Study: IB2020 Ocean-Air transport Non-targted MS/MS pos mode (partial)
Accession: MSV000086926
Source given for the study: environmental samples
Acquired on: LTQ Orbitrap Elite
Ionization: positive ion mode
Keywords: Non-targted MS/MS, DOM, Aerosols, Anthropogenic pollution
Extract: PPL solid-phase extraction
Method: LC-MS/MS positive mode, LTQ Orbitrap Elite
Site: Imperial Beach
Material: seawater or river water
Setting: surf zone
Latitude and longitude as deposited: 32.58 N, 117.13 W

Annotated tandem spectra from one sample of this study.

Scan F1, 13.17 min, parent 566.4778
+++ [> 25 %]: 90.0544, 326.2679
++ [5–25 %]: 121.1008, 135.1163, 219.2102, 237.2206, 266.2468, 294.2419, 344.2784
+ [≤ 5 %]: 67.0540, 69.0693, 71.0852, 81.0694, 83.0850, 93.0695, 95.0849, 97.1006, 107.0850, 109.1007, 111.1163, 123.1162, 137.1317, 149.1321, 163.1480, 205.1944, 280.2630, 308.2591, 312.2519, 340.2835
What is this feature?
Composition C34H64NO5+; not identified further. Likely class: Carboxylic acids and derivatives. (p = 0.99).
Peak formulas, by exact mass: 90.0544 C3H8NO2+ | 121.1008 C9H13+ | 135.1163 C10H15+ | 149.1321 C11H17+ | 219.2102 C16H27+ | 237.2206 C16H29O+ | 266.2468 C17H32NO+ | 294.2419 C18H32NO2+ | 326.2679 C19H36NO3+ | 344.2784 C19H38NO4+

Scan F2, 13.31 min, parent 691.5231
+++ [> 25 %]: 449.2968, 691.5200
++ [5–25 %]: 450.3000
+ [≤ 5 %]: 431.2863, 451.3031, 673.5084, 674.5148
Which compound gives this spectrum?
Likely formula C38H72N2O7 ([M+Na]+, ion C38H72N2NaO7+). (p = 0.92).
Peak formulas, by exact mass: 449.2968 C23H42N2NaO5+ | 673.5084 C38H70N2NaO6+ loss of H2O | 691.5200 C38H72N2NaO7+ (precursor)
Structure candidates for C38H72N2O7 [M+Na]+, most likely first: 0.10 CC(C)CCCCCCCCCCCC(=O)OC(CCCCCCCCCCCC(C)C)CC(=O)NCCC(=O)NC(CO)C(=O)O | 0.10 COC(=O)C(CO)NC(=O)CNC(=O)CC(CCCCCCCCCCCC(C)C)OC(=O)CCCCCCCCCCCC(C)C (in silico) | 0.04 CC(C)CCCCCCCCCCCC(=O)OC(CCCCCCCCCCCC(C)C)CC(=O)NCC(=O)NC(C(=O)O)C(C)O | 0.03 CC(C)CCCCCCCCCCCCC(CC(=O)NCC(=O)NC(CO)C(=O)O)OC(=O)CCCCCCCCCCCC(C)C (in silico) | 0.73 something else

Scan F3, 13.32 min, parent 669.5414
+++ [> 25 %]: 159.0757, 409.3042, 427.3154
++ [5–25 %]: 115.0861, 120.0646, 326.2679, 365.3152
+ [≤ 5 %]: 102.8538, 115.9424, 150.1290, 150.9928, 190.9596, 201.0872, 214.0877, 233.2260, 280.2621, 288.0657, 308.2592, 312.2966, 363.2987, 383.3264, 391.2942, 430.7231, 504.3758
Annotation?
Likely formula C38H72N2O7 ([M+H]+, ion C38H73N2O7+). Likely class: Carboxylic acids and derivatives. (p = 0.96).
Peak formulas, by exact mass: 115.0861 C5H11N2O+ | 120.0646 C4H10NO3+ | 159.0757 C6H11N2O3+ | 201.0872 C8H13N2O4+ | 280.2621 C18H34NO+ | 326.2679 C19H36NO3+ | 365.3152 C22H41N2O2+ | 409.3042 C23H41N2O4+ | 427.3154 C23H43N2O5+
Structure candidates for C38H72N2O7 [M+H]+, most likely first: 0.30 CC(C)CCCCCCCCCCCC(=O)OC(CCCCCCCCCCCC(C)C)CC(=O)NCC(=O)NC(C(=O)O)C(C)O | 0.70 something else

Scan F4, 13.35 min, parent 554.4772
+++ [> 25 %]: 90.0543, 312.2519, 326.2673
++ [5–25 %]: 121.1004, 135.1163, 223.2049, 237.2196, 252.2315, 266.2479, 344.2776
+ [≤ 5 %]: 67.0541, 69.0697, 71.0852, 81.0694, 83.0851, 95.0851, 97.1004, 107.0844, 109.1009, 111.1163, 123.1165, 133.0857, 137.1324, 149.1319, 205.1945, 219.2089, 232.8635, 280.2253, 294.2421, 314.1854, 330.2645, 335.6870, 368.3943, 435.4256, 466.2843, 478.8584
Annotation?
Likely formula C33H63NO5 ([M+H]+, ion C33H64NO5+). Likely class: Carboxylic acids and derivatives. (p = 0.98).
Peak formulas, by exact mass: 83.0851 C6H11+ | 90.0543 C3H8NO2+ | 97.1004 C7H13+ | 121.1004 C9H13+ | 135.1163 C10H15+ | 219.2089 C16H27+ | 223.2049 C15H27O+ | 237.2196 C16H29O+ | 252.2315 C16H30NO+ | 312.2519 C18H34NO3+ | 326.2673 C19H36NO3+ | 344.2776 C19H38NO4+

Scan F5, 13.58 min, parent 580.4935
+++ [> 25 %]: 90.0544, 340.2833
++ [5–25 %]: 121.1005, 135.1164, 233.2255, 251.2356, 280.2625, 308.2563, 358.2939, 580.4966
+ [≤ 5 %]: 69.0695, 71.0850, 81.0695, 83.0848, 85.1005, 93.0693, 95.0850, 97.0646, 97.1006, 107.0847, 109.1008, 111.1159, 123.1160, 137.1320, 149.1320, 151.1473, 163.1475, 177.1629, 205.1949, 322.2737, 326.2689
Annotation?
Composition C35H66NO5+; not identified further. Likely class: Carboxylic acids and derivatives. (p = 1.00).
Peak formulas, by exact mass: 90.0544 C3H8NO2+ | 95.0850 C7H11+ | 97.1006 C7H13+ | 121.1005 C9H13+ | 135.1164 C10H15+ | 149.1320 C11H17+ | 233.2255 C17H29+ | 251.2356 C17H31O+ | 280.2625 C18H34NO+ | 308.2563 C19H34NO2+ | 340.2833 C20H38NO3+ | 358.2939 C20H40NO4+ | 580.4966 C35H66NO5+ (precursor)

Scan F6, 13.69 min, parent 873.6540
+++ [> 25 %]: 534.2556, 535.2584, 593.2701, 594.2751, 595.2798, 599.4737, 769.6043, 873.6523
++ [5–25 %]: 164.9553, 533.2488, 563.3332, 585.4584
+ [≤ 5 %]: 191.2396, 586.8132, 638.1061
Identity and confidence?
No annotation.

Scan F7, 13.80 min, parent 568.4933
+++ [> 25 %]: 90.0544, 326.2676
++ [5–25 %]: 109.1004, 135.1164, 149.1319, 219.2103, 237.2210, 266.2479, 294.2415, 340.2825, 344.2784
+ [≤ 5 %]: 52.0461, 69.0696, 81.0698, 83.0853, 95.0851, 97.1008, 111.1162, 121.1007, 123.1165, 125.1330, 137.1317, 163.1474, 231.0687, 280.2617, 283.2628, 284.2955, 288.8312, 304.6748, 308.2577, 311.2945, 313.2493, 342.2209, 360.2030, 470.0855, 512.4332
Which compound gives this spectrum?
Composition C34H66NO5+; not identified further. Likely class: Carboxylic acids and derivatives. (p = 1.00).
Peak formulas, by exact mass: 90.0544 C3H8NO2+ | 97.1008 C7H13+ | 109.1004 C8H13+ | 121.1007 C9H13+ | 135.1164 C10H15+ | 149.1319 C11H17+ | 219.2103 C16H27+ | 237.2210 C16H29O+ | 294.2415 C18H32NO2+ | 326.2676 C19H36NO3+ | 340.2825 C20H38NO3+ | 344.2784 C19H38NO4+
